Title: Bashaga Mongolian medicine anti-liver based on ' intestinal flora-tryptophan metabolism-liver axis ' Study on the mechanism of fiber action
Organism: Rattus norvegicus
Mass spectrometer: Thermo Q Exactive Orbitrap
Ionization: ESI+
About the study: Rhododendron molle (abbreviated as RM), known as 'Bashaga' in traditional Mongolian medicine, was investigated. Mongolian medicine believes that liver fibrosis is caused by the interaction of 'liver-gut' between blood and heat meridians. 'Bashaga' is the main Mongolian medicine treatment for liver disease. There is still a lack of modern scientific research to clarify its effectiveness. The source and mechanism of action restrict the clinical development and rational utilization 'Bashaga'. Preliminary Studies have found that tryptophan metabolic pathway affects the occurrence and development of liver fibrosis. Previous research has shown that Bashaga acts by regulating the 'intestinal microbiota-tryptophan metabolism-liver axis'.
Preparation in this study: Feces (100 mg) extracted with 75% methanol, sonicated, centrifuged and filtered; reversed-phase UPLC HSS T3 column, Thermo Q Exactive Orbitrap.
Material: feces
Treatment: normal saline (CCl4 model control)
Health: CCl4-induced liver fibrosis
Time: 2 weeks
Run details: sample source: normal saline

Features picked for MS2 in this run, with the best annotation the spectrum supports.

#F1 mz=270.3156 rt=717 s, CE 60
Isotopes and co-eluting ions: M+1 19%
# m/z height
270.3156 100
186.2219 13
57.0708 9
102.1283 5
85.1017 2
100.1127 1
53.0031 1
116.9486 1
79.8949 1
The ion is C18H40N+. Class: Organonitrogen compounds. Confidence 1.00.
Peak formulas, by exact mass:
  m/z 57.0708 C4H9+
  m/z 85.1017 C6H13+
  m/z 100.1127 C6H14N+
  m/z 102.1283 C6H16N+
  m/z 186.2219 C12H28N+
  m/z 270.3156 C18H40N+ precursor

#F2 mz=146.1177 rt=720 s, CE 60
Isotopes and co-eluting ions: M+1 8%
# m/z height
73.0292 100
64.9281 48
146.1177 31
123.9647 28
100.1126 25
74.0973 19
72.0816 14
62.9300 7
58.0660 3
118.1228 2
The ion is C7H16NO2+. Confidence 1.00.
Peak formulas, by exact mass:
  m/z 72.0816 C4H10N+
  m/z 73.0292 C3H5O2+
  m/z 74.0973 C4H12N+
  m/z 100.1126 C6H14N+
  m/z 146.1177 C7H16NO2+ precursor

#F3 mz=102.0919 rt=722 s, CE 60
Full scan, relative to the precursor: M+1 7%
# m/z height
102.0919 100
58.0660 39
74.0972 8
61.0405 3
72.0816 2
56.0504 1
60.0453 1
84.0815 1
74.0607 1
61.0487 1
The ion is C5H12NO+. Confidence 1.00.
Peak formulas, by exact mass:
  m/z 58.0660 C3H8N+
  m/z 72.0816 C4H10N+
  m/z 74.0972 C4H12N+
  m/z 102.0919 C5H12NO+ precursor

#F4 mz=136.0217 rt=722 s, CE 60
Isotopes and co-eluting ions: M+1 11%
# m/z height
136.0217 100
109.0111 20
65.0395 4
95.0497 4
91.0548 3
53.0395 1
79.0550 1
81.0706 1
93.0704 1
The ion is C7H6NS+. Class: Benzothiazoles. Confidence 1.00.
Peak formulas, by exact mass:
  m/z 65.0395 C5H5+
  m/z 109.0111 C6H5S+
  m/z 136.0217 C7H6NS+ precursor

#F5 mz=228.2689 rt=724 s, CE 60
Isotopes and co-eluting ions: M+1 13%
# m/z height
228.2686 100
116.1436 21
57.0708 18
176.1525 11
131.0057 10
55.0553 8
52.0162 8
The ion is C15H34N+. Confidence 1.00.
Peak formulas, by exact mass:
  m/z 55.0553 C4H7+
  m/z 57.0708 C4H9+
  m/z 116.1436 C7H18N+
  m/z 228.2686 C15H34N+ precursor

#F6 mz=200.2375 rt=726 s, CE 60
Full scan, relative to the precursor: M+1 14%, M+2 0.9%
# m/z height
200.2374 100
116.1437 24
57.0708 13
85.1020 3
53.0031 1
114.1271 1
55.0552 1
The ion is C13H30N+. Class: Organonitrogen compounds. Confidence 1.00.
Peak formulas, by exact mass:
  m/z 57.0708 C4H9+
  m/z 85.1020 C6H13+
  m/z 116.1437 C7H18N+
  m/z 200.2374 C13H30N+ precursor

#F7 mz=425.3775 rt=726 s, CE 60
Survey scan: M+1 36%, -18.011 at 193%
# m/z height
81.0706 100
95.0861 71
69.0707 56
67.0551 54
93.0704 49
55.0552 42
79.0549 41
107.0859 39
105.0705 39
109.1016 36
The ion is C30H49O+. Confidence 1.00.
Peak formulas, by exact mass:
  m/z 55.0552 C4H7+
  m/z 67.0551 C5H7+
  m/z 69.0707 C5H9+
  m/z 79.0549 C6H7+
  m/z 81.0706 C6H9+
  m/z 93.0704 C7H9+
  m/z 95.0861 C7H11+
  m/z 105.0705 C8H9+
  m/z 107.0859 C8H11+
  m/z 109.1016 C8H13+

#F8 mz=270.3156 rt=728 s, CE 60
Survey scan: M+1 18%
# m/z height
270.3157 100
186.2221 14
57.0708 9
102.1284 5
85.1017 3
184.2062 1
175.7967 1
The ion is C18H40N+. Class: Organonitrogen compounds. Confidence 1.00.
Peak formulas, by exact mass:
  m/z 57.0708 C4H9+
  m/z 85.1017 C6H13+
  m/z 102.1284 C6H16N+
  m/z 184.2062 C12H26N+
  m/z 186.2221 C12H28N+
  m/z 270.3157 C18H40N+ precursor

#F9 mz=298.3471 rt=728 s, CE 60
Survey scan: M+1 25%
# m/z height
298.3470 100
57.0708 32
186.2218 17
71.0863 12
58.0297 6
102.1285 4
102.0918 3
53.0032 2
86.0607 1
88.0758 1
The ion is C20H44N+. Class: Organonitrogen compounds. Confidence 1.00.
Peak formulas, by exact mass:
  m/z 57.0708 C4H9+
  m/z 71.0863 C5H11+
  m/z 102.1285 C6H16N+
  m/z 186.2218 C12H28N+
  m/z 298.3470 C20H44N+ precursor

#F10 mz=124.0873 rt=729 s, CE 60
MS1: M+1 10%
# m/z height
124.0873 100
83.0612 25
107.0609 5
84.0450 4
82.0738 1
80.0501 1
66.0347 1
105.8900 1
The ion is C6H10N3+. Confidence 1.00.
Peak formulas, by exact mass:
  m/z 66.0347 C4H4N+
  m/z 80.0501 C5H6N+
  m/z 83.0612 C4H7N2+
  m/z 107.0609 C6H7N2+
  m/z 124.0873 C6H10N3+ precursor

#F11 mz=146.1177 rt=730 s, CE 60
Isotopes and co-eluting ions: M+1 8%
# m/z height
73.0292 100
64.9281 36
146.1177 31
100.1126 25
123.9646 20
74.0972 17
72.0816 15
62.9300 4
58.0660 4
The ion is C7H16NO2+. Confidence 1.00.
Peak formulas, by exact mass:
  m/z 72.0816 C4H10N+
  m/z 73.0292 C3H5O2+
  m/z 74.0972 C4H12N+
  m/z 100.1126 C6H14N+
  m/z 146.1177 C7H16NO2+ precursor

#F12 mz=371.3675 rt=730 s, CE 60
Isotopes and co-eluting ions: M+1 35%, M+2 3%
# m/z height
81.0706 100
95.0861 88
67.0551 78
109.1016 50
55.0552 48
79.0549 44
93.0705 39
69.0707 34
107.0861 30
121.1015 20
The ion is C27H47+. Confidence 0.90.
Peak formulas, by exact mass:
  m/z 55.0552 C4H7+
  m/z 67.0551 C5H7+
  m/z 69.0707 C5H9+
  m/z 79.0549 C6H7+
  m/z 81.0706 C6H9+
  m/z 93.0705 C7H9+
  m/z 95.0861 C7H11+
  m/z 107.0861 C8H11+
  m/z 109.1016 C8H13+
  m/z 121.1015 C9H13+

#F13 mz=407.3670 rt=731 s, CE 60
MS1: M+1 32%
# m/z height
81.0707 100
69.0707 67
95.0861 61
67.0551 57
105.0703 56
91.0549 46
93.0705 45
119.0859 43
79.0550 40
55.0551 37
The ion is C30H47+. Confidence 0.91.
Peak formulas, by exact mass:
  m/z 55.0551 C4H7+
  m/z 67.0551 C5H7+
  m/z 69.0707 C5H9+
  m/z 79.0550 C6H7+
  m/z 81.0707 C6H9+
  m/z 91.0549 C7H7+
  m/z 93.0705 C7H9+
  m/z 95.0861 C7H11+
  m/z 105.0703 C8H9+
  m/z 119.0859 C9H11+

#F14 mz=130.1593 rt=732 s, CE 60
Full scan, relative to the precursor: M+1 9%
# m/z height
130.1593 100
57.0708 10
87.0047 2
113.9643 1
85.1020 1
The ion is C8H20N+. Class: Organonitrogen compounds. Confidence 0.97.
Peak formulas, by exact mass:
  m/z 57.0708 C4H9+
  m/z 85.1020 C6H13+
  m/z 130.1593 C8H20N+ precursor

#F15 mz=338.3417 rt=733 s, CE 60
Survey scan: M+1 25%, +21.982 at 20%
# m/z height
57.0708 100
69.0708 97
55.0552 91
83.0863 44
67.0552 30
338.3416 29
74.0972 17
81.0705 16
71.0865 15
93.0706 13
Ion C22H44NO+, likely [M+H]+ of C22H43NO; structure open. Class: Fatty Acyls. Confidence 0.93.
Peak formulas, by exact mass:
  m/z 55.0552 C4H7+
  m/z 57.0708 C4H9+
  m/z 67.0552 C5H7+
  m/z 69.0708 C5H9+
  m/z 71.0865 C5H11+
  m/z 74.0972 C4H12N+
  m/z 81.0705 C6H9+
  m/z 83.0863 C6H11+
  m/z 93.0706 C7H9+
  m/z 338.3416 C22H44NO+ precursor

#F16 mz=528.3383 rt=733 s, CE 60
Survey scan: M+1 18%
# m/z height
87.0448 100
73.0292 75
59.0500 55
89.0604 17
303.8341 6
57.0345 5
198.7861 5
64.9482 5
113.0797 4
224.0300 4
Ion C24H50NO11+, likely [M+NH4]+ of C24H46O11; structure open. Confidence 0.95.
Peak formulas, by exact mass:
  m/z 57.0345 C3H5O+
  m/z 59.0500 C3H7O+
  m/z 73.0292 C3H5O2+
  m/z 87.0448 C4H7O2+
  m/z 89.0604 C4H9O2+

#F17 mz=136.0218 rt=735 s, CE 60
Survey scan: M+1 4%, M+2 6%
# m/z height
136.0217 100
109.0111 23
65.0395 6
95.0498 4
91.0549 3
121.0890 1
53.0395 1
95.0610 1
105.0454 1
The ion is C7H6NS+. Class: Benzothiazoles. Confidence 1.00.
Peak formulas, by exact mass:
  m/z 65.0395 C5H5+
  m/z 109.0111 C6H5S+
  m/z 136.0217 C7H6NS+ precursor

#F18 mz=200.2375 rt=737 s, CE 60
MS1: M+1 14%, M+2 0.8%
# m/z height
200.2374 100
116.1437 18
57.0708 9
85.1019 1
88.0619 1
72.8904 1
The ion is C13H30N+. Confidence 0.99.
Peak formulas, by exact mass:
  m/z 57.0708 C4H9+
  m/z 85.1019 C6H13+
  m/z 116.1437 C7H18N+
  m/z 200.2374 C13H30N+ precursor

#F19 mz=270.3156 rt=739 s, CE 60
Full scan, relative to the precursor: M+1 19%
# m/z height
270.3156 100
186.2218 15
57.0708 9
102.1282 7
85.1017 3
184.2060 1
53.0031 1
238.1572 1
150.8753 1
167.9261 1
The ion is C18H40N+. Confidence 1.00.
Peak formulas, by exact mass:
  m/z 57.0708 C4H9+
  m/z 85.1017 C6H13+
  m/z 102.1282 C6H16N+
  m/z 186.2218 C12H28N+
  m/z 270.3156 C18H40N+ precursor

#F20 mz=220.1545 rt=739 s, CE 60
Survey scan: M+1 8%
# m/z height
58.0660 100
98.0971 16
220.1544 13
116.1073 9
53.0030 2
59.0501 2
The ion is C10H22NO4+. Confidence 0.99.
Peak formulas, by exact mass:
  m/z 58.0660 C3H8N+
  m/z 98.0971 C6H12N+
  m/z 116.1073 C6H14NO+
  m/z 220.1544 C10H22NO4+ precursor

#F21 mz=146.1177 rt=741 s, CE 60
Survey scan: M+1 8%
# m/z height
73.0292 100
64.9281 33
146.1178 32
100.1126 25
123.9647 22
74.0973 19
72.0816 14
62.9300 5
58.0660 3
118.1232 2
The ion is C7H16NO2+. Confidence 1.00.
Peak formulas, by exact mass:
  m/z 72.0816 C4H10N+
  m/z 73.0292 C3H5O2+
  m/z 74.0973 C4H12N+
  m/z 100.1126 C6H14N+
  m/z 146.1178 C7H16NO2+ precursor

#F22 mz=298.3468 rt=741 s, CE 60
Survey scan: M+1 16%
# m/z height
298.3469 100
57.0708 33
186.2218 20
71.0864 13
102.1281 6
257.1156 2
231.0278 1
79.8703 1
The ion is C20H44N+. Confidence 1.00.
Peak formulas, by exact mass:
  m/z 57.0708 C4H9+
  m/z 71.0864 C5H11+
  m/z 102.1281 C6H16N+
  m/z 186.2218 C12H28N+
  m/z 298.3469 C20H44N+ precursor

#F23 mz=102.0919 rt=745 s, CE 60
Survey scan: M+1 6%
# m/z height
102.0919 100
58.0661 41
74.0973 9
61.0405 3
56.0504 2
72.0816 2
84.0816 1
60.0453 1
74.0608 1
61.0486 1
The ion is C5H12NO+. Confidence 1.00.
Peak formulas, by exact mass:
  m/z 56.0504 C3H6N+
  m/z 58.0661 C3H8N+
  m/z 74.0973 C4H12N+
  m/z 102.0919 C5H12NO+ precursor

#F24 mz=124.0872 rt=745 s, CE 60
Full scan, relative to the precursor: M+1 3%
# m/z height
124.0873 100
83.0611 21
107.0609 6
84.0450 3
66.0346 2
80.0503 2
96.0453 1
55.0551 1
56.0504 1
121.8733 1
The ion is C6H10N3+. Class: Diazines. Confidence 1.00.
Peak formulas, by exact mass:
  m/z 66.0346 C4H4N+
  m/z 80.0503 C5H6N+
  m/z 83.0611 C4H7N2+
  m/z 107.0609 C6H7N2+
  m/z 124.0873 C6H10N3+ precursor

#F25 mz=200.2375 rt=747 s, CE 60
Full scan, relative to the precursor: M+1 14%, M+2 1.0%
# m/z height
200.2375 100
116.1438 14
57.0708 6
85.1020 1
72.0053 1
The ion is C13H30N+. Class: Organonitrogen compounds. Confidence 0.99.
Peak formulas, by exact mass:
  m/z 57.0708 C4H9+
  m/z 85.1020 C6H13+
  m/z 116.1438 C7H18N+
  m/z 200.2375 C13H30N+ precursor

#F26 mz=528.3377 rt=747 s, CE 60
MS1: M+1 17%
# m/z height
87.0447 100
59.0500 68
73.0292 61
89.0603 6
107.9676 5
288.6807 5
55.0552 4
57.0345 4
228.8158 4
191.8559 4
Ion C24H50NO11+, likely [M+NH4]+ of C24H46O11; structure open. Confidence 0.96.
Peak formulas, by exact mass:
  m/z 55.0552 C4H7+
  m/z 59.0500 C3H7O+
  m/z 73.0292 C3H5O2+
  m/z 87.0447 C4H7O2+
  m/z 89.0603 C4H9O2+

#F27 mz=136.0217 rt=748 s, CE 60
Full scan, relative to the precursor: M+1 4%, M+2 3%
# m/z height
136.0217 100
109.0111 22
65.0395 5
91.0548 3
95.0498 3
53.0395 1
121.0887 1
The ion is C7H6NS+. Class: Benzothiazoles. Confidence 1.00.
Peak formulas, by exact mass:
  m/z 65.0395 C5H5+
  m/z 109.0111 C6H5S+
  m/z 136.0217 C7H6NS+ precursor

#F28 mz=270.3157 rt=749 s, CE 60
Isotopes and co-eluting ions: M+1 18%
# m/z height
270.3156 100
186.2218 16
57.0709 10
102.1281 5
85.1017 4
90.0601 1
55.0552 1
The ion is C18H40N+. Confidence 1.00.
Peak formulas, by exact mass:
  m/z 55.0552 C4H7+
  m/z 57.0709 C4H9+
  m/z 85.1017 C6H13+
  m/z 102.1281 C6H16N+
  m/z 186.2218 C12H28N+
  m/z 270.3156 C18H40N+ precursor

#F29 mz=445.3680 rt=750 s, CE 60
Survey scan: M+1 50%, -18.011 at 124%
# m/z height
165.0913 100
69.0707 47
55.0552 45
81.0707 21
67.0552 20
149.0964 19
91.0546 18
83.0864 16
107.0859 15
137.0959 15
The ion is C29H49O3+. Class: Prenol lipids. Confidence 1.00.
Peak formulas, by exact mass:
  m/z 55.0552 C4H7+
  m/z 67.0552 C5H7+
  m/z 69.0707 C5H9+
  m/z 81.0707 C6H9+
  m/z 83.0864 C6H11+
  m/z 91.0546 C7H7+
  m/z 107.0859 C8H11+
  m/z 137.0959 C9H13O+
  m/z 149.0964 C10H13O+
  m/z 165.0913 C10H13O2+

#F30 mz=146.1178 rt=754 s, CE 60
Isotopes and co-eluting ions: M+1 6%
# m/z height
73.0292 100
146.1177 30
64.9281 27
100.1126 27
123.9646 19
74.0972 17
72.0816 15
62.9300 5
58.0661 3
The ion is C7H16NO2+. Confidence 1.00.
Peak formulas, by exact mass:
  m/z 72.0816 C4H10N+
  m/z 73.0292 C3H5O2+
  m/z 74.0972 C4H12N+
  m/z 100.1126 C6H14N+
  m/z 146.1177 C7H16NO2+ precursor

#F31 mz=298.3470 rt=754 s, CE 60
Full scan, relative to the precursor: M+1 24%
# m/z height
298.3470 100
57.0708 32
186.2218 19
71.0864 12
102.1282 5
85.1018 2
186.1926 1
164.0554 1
The ion is C20H44N+. Class: Organonitrogen compounds. Confidence 1.00.
Peak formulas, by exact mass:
  m/z 57.0708 C4H9+
  m/z 71.0864 C5H11+
  m/z 85.1018 C6H13+
  m/z 102.1282 C6H16N+
  m/z 186.2218 C12H28N+
  m/z 298.3470 C20H44N+ precursor

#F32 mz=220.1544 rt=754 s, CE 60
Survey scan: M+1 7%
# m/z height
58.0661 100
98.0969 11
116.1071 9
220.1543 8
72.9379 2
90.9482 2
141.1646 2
The ion is C10H22NO4+. Confidence 0.99.
Peak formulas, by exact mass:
  m/z 58.0661 C3H8N+
  m/z 98.0969 C6H12N+
  m/z 116.1071 C6H14NO+
  m/z 220.1543 C10H22NO4+ precursor

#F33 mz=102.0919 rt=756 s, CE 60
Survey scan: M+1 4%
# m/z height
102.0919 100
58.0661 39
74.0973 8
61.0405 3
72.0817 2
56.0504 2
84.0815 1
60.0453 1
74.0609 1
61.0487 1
The ion is C5H12NO+. Confidence 1.00.
Peak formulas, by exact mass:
  m/z 58.0661 C3H8N+
  m/z 72.0817 C4H10N+
  m/z 74.0973 C4H12N+
  m/z 102.0919 C5H12NO+ precursor

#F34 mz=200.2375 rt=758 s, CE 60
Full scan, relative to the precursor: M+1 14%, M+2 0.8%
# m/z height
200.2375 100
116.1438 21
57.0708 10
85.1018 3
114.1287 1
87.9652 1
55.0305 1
The ion is C13H30N+. Class: Organonitrogen compounds. Confidence 1.00.
Peak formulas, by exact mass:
  m/z 57.0708 C4H9+
  m/z 85.1018 C6H13+
  m/z 116.1438 C7H18N+
  m/z 200.2375 C13H30N+ precursor

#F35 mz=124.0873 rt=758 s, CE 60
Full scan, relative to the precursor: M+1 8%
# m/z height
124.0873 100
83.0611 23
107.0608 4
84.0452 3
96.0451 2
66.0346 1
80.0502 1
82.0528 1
The ion is C6H10N3+. Confidence 1.00.
Peak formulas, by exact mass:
  m/z 66.0346 C4H4N+
  m/z 80.0502 C5H6N+
  m/z 83.0611 C4H7N2+
  m/z 107.0608 C6H7N2+
  m/z 124.0873 C6H10N3+ precursor

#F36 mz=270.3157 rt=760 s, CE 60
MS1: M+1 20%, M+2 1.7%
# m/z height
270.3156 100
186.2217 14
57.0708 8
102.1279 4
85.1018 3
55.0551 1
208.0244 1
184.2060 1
The ion is C18H40N+. Class: Organonitrogen compounds. Confidence 1.00.
Peak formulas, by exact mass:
  m/z 57.0708 C4H9+
  m/z 85.1018 C6H13+
  m/z 102.1279 C6H16N+
  m/z 186.2217 C12H28N+
  m/z 270.3156 C18H40N+ precursor

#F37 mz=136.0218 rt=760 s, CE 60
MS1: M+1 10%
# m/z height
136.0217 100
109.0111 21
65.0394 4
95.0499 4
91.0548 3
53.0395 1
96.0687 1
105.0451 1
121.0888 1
The ion is C7H6NS+. Class: Benzothiazoles. Confidence 1.00.
Peak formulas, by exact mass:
  m/z 65.0394 C5H5+
  m/z 109.0111 C6H5S+
  m/z 136.0217 C7H6NS+ precursor

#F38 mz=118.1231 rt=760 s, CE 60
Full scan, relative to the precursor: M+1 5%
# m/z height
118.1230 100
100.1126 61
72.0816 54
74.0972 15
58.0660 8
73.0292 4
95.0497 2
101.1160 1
Best structure, with high confidence: N,N-Diethylethanolamine, CCN(CC)CCO (C6H15NO, [M+H]+). Class: Organonitrogen compounds. Confidence 0.96.
Peak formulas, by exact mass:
  m/z 58.0660 C3H8N+
  m/z 72.0816 C4H10N+
  m/z 74.0972 C4H12N+
  m/z 100.1126 C6H14N+
  m/z 118.1230 C6H16NO+ precursor
Chance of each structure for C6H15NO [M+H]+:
  N,N-Diethylethanolamine, CCN(CC)CCO (0.96)
  not listed (0.04)
